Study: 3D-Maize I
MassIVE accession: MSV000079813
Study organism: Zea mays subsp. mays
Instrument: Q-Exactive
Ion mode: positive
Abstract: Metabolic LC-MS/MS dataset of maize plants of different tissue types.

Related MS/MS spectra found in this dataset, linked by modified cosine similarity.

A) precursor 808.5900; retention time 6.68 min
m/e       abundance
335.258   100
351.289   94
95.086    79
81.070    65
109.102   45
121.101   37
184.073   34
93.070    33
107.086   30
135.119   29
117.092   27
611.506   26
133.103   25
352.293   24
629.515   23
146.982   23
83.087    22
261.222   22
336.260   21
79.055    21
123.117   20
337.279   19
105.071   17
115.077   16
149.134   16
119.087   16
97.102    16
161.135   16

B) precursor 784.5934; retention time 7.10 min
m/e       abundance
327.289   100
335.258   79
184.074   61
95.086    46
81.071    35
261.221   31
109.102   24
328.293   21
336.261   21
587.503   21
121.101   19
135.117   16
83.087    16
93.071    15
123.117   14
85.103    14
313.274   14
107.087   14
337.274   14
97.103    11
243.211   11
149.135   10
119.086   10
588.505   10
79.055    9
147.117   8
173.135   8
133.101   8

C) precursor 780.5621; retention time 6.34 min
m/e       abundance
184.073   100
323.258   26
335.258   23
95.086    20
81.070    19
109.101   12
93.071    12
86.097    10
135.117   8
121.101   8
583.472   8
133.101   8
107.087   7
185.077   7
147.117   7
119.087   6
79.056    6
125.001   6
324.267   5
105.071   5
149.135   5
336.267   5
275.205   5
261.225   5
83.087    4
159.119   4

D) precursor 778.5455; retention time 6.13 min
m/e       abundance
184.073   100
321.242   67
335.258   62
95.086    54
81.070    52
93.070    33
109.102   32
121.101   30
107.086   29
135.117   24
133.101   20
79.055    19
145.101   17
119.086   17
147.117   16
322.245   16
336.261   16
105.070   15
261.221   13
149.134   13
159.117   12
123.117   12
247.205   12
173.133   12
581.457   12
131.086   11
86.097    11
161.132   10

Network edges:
B vs D: delta m/z 6.048, +H6
C vs D: delta m/z 2.017, +H2
A vs D: delta m/z 30.045, +C2H6

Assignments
B: [M+NH4]+ of MGDG 17:0_18:3, C44H78O10 (rule-based lipid annotation).
D: Fragments: 335.258 C21H35O3+, 321.242 C20H33O3+, 95.086 C7H11+, 81.070 C6H9+. Formula only (level 4): ion C44H76NO10+; adduct uncertain.
C: Level 4: C44H78NO10+.
A: Lipid: MGDG 18:3_19:2 (C46H78O10, [M+NH4]+).
